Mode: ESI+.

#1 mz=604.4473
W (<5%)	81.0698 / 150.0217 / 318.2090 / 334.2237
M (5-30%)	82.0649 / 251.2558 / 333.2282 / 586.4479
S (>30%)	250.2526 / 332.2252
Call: Not annotated. Eluted at 18.0 min.

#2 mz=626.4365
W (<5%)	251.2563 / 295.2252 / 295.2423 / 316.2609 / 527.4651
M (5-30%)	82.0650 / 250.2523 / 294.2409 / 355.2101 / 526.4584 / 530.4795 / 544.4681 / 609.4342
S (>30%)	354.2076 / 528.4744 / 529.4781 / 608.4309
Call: No annotation. Eluted at 18.2 min.

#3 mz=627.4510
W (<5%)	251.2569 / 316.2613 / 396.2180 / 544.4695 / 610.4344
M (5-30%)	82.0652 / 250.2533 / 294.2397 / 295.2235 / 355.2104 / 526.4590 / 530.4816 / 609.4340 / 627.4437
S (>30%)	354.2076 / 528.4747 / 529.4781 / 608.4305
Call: Not annotated. Eluted at 18.2 min.

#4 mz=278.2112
W (<5%)	135.0622
M (5-30%)	106.0649 [C7H8N+ loss of C10H20O2] / 134.0599 [C8H8NO+ loss of C9H20O] / 152.0657 / 167.0893
S (>30%)	150.0553 [C8H8NO2+ loss of C9H20] / 151.0625 [C8H9NO2+•] / 166.0864 [C9H12NO2+ (piece *OC(=O)c1ccc(N(C)C)cc1)] / 278.2116 [C17H28NO2+ (precursor)]
Call: [M+H]+ of C17H27NO2: 2-Ethylhexyl 4-(dimethylamino)benzoate, CCCCC(CC)COC(=O)c1ccc(N(C)C)cc1. (p = 0.95). Eluted at 18.3 min.
Candidates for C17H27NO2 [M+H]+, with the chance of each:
- 0.95 2-Ethylhexyl 4-(dimethylamino)benzoate, CCCCC(CC)COC(=O)c1ccc(N(C)C)cc1
- 0.05 other

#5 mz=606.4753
W (<5%)	83.0849 [C6H11+] / 93.0703 [C7H9+]
M (5-30%)	67.0542 [C5H7+] / 69.0697 [C5H9+] / 79.0537 [C6H7+] / 81.0698 [C6H9+] / 82.0648 [C5H8N+] / 95.0858 [C7H11+] / 96.0805 [C6H10N+] / 105.9963 [C2H4NO2S+] / 109.1010 [C8H13+] / 124.0066 [C2H6NO3S+] / 150.0226 [C4H8NO3S+] / 251.2555 / 333.2287 / 335.2450 / 338.2357 [C16H36NO4S+] / 353.2551 / 570.4537 [C33H64NO4S+ loss of 2 H2O] / 571.4575 / 588.4633 [C33H66NO5S+ loss of H2O] / 589.4685
S (>30%)	250.2529 [C17H32N+] / 332.2249 [C17H34NO3S+] / 334.2403 [C17H36NO3S+] / 352.2518 [C17H38NO4S+]
Call: C33H68NO6S+; most likely C33H67NO6S as [M+H]+. No structure assigned. Class: Fatty Acyls. (p = 0.97). Eluted at 18.6 min.

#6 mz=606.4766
W (<5%)	79.0539 [C6H7+] / 97.1015 [C7H13+] / 318.2098 [C16H32NO3S+] / 338.2354 [C16H36NO4S+] / 571.4578
M (5-30%)	67.0542 [C5H7+] / 69.0696 [C5H9+] / 81.0698 [C6H9+] / 82.0651 [C5H8N+] / 83.0852 [C6H11+] / 95.0858 [C7H11+] / 96.0806 [C6H10N+] / 105.9959 [C2H4NO2S+] / 124.0064 [C2H6NO3S+] / 150.0222 [C4H8NO3S+] / 251.2553 / 252.2679 [C17H34N+] / 333.2288 / 335.2442 / 353.2558 / 570.4527 [C33H64NO4S+ loss of 2 H2O] / 586.4489 / 588.4654 [C33H66NO5S+ loss of H2O] / 589.4651
S (>30%)	250.2532 [C17H32N+] / 332.2254 [C17H34NO3S+] / 334.2408 [C17H36NO3S+] / 352.2518 [C17H38NO4S+]
Call: C33H68NO6S+; most likely C33H67NO6S as [M+H]+. No structure assigned. Class: Fatty Acyls. (p = 0.98). Eluted at 18.6 min.

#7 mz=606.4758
W (<5%)	83.0854 [C6H11+] / 93.0702 [C7H9+] / 97.1015 / 109.1012 / 254.2478 / 318.2103 / 336.2387 / 571.4572 / 572.4568 / 606.4772 [C33H68NO6S+ (precursor)]
M (5-30%)	67.0534 [C5H7+] / 69.0698 [C5H9+] / 79.0543 [C6H7+] / 81.0698 [C6H9+] / 82.0650 [C5H8N+] / 95.0857 [C7H11+] / 105.9959 [C2H4NO2S+] / 124.0063 [C2H6NO3S+] / 250.2530 [C17H32N+] / 251.2573 / 333.2278 / 335.2450 / 338.2358 [C16H36NO4S+] / 353.2550 / 354.2514 / 570.4544 [C33H64NO4S+ loss of 2 H2O] / 588.4645 [C33H66NO5S+ loss of H2O] / 589.4669
S (>30%)	332.2252 [C17H34NO3S+] / 334.2413 [C17H36NO3S+] / 352.2518 [C17H38NO4S+]
Call: C33H68NO6S+; most likely C33H67NO6S as [M+H]+. No structure assigned. Class: Fatty Acyls. (p = 0.99). Eluted at 18.7 min.

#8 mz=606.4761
W (<5%)	67.0538 / 82.0648 / 83.0852 / 97.1012 / 109.1014 [C8H13+] / 251.2565 / 252.2683 [C17H34N+] / 254.2471 [C16H32NO+] / 318.2091 / 336.2388 / 571.4550
M (5-30%)	69.0696 [C5H9+] / 81.0697 [C6H9+] / 95.0860 [C7H11+] / 105.9958 [C2H4NO2S+] / 124.0062 [C2H6NO3S+] / 250.2526 [C17H32N+] / 333.2285 / 335.2439 / 338.2362 [C16H36NO4S+] / 353.2545 / 354.2519 / 570.4543 [C33H64NO4S+ loss of 2 H2O] / 588.4641 [C33H66NO5S+ loss of H2O] / 589.4689
S (>30%)	332.2257 [C17H34NO3S+] / 334.2411 [C17H36NO3S+] / 352.2519 [C17H38NO4S+]
Call: C33H68NO6S+; most likely C33H67NO6S as [M+H]+. No structure assigned. Class: Fatty Acyls. (p = 0.99). Eluted at 18.7 min.

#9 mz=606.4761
W (<5%)	70.0647 [C4H8N+] / 82.0653 / 83.0852 [C6H11+] / 109.1010 [C8H13+] / 251.2566 / 252.2690 / 571.4573 / 606.4742 [C33H68NO6S+ (precursor)]
M (5-30%)	67.0539 [C5H7+] / 69.0697 [C5H9+] / 81.0696 [C6H9+] / 95.0858 [C7H11+] / 105.9960 [C2H4NO2S+] / 124.0061 [C2H6NO3S+] / 250.2529 [C17H32N+] / 332.2247 [C17H34NO3S+] / 333.2267 / 335.2438 / 338.2362 [C16H36NO4S+] / 353.2547 / 354.2507 / 570.4544 [C33H64NO4S+ loss of 2 H2O] / 588.4642 [C33H66NO5S+ loss of H2O] / 589.4675
S (>30%)	334.2407 [C17H36NO3S+] / 352.2514 [C17H38NO4S+]
Call: C33H68NO6S+; most likely C33H67NO6S as [M+H]+. No structure assigned. Class: Fatty Acyls. (p = 0.99). Eluted at 18.7 min.

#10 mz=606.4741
W (<5%)	83.0854 / 109.1014 [C8H13+] / 252.2687 / 333.2288 / 354.2484 / 571.4585 / 590.4689
M (5-30%)	67.0540 [C5H7+] / 69.0697 [C5H9+] / 81.0697 [C6H9+] / 95.0855 [C7H11+] / 105.9960 [C2H4NO2S+] / 124.0061 [C2H6NO3S+] / 250.2522 [C17H32N+] / 332.2255 [C17H34NO3S+] / 335.2445 / 338.2355 [C16H36NO4S+] / 353.2550 / 570.4534 [C33H64NO4S+ loss of 2 H2O] / 588.4650 [C33H66NO5S+ loss of H2O] / 589.4676
S (>30%)	334.2412 [C17H36NO3S+] / 352.2516 [C17H38NO4S+]
Call: C33H68NO6S+; most likely C33H67NO6S as [M+H]+. No structure assigned. (p = 0.99). Eluted at 18.8 min.

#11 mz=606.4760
W (<5%)	67.0541 / 83.0857 [C6H11+] / 109.1008 [C8H13+] / 252.2688 / 333.2291 / 338.2357 [C16H36NO4S+] / 354.2500 / 571.4573 / 606.4753 [C33H68NO6S+ (precursor)]
M (5-30%)	69.0700 [C5H9+] / 81.0694 [C6H9+] / 95.0853 [C7H11+] / 105.9958 [C2H4NO2S+] / 124.0063 [C2H6NO3S+] / 250.2527 [C17H32N+] / 332.2248 [C17H34NO3S+] / 335.2443 / 353.2546 / 570.4544 [C33H64NO4S+ loss of 2 H2O] / 588.4645 [C33H66NO5S+ loss of H2O] / 589.4660
S (>30%)	334.2407 [C17H36NO3S+] / 352.2515 [C17H38NO4S+]
Call: C33H68NO6S+; most likely C33H67NO6S as [M+H]+. No structure assigned. Class: Fatty Acyls. (p = 0.99). Eluted at 18.8 min.

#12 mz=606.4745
W (<5%)	69.0701 / 83.0853 / 109.1014 / 354.2502 / 571.4573
M (5-30%)	67.0543 [C5H7+] / 81.0699 [C6H9+] / 95.0856 [C7H11+] / 105.9958 [C2H4NO2S+] / 124.0063 [C2H6NO3S+] / 250.2532 [C17H32N+] / 332.2250 [C17H34NO3S+] / 335.2445 / 338.2361 [C16H36NO4S+] / 353.2554 / 570.4544 [C33H64NO4S+ loss of 2 H2O] / 588.4645 [C33H66NO5S+ loss of H2O] / 589.4666
S (>30%)	334.2410 [C17H36NO3S+] / 352.2517 [C17H38NO4S+]
Call: C33H68NO6S+; most likely C33H67NO6S as [M+H]+. No structure assigned. (p = 0.99). Eluted at 18.8 min.

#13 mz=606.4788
W (<5%)	69.0697 [C5H9+] / 70.0650 / 83.0851 [C6H11+] / 109.1009 / 252.2682 / 320.2245 / 338.2350 [C16H36NO4S+] / 354.2500 / 571.4567
M (5-30%)	67.0542 [C5H7+] / 81.0698 [C6H9+] / 95.0855 [C7H11+] / 105.9956 [C2H4NO2S+] / 124.0063 [C2H6NO3S+] / 332.2251 [C17H34NO3S+] / 335.2445 / 353.2546 / 570.4533 [C33H64NO4S+ loss of 2 H2O] / 588.4641 [C33H66NO5S+ loss of H2O] / 589.4676
S (>30%)	334.2408 [C17H36NO3S+] / 352.2516 [C17H38NO4S+]
Call: C33H68NO6S+; most likely C33H67NO6S as [M+H]+. No structure assigned. Class: Fatty Acyls. (p = 0.99). Eluted at 18.9 min.

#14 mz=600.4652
W (<5%)	79.0541 / 582.4537
M (5-30%)	82.0651 [C5H8N+] / 150.0215 [C4H8NO3S+] / 251.2566 / 333.2288 / 334.2231 / 600.4650 [C34H66NO5S+ (precursor)]
S (>30%)	250.2530 [C17H32N+] / 332.2255 [C17H34NO3S+]
Call: The ion is C34H66NO5S+. (p = 0.91). Eluted at 19.0 min.
Candidates, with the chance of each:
- 0.19 Flavocristamide A, CC(C)CCCCCCCCCC=CC(O)C(CS(=O)(=O)O)NC(=O)CC(O)CCCCCCCCCCCC(C)C as [M+H-H2O]+
- 0.05 CCCCCCCC=CCCCCCCCC(=O)NC(CS(=O)(=O)O)C(O)C=CCCCCCCCCCCCC as [M+H]+
- 0.76 other

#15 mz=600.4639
W (<5%)	79.0543 / 150.0220 [C4H8NO3S+] / 334.2258 / 600.4661 [C34H66NO5S+ (precursor)]
M (5-30%)	82.0650 [C5H8N+] / 251.2566 / 333.2289
S (>30%)	250.2529 [C17H32N+] / 332.2256 [C17H34NO3S+]
Call: The ion is C34H66NO5S+. Class: Fatty Acyls. (p = 0.91). Eluted at 19.1 min.
Candidates, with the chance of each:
- 0.19 Flavocristamide A, CC(C)CCCCCCCCCC=CC(O)C(CS(=O)(=O)O)NC(=O)CC(O)CCCCCCCCCCCC(C)C as [M+H-H2O]+
- 0.05 CCCCCCCC=CCCCCCCCC(=O)NC(CS(=O)(=O)O)C(O)C=CCCCCCCCCCCCC as [M+H]+
- 0.76 other

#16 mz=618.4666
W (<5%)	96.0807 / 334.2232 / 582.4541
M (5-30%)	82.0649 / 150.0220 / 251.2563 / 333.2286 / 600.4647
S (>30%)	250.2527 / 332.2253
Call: No confident match or formula. Eluted at 19.3 min.

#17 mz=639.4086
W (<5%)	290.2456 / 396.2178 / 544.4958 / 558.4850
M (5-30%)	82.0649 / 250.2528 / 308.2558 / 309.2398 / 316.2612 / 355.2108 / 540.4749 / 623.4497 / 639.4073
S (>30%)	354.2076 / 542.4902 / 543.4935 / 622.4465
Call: No annotation. Eluted at 19.4 min.

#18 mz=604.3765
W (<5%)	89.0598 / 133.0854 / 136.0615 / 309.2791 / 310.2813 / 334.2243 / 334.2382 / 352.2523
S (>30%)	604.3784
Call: Unassigned. Eluted at 20.1 min.

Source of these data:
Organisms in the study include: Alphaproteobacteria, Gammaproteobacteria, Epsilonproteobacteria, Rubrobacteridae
Mass spectrometer: maXis
Run details: extract: acetone extract of biomass; method: C18 reversed phase, positive ESI, maXis QToF; material: bacterial cells
Title: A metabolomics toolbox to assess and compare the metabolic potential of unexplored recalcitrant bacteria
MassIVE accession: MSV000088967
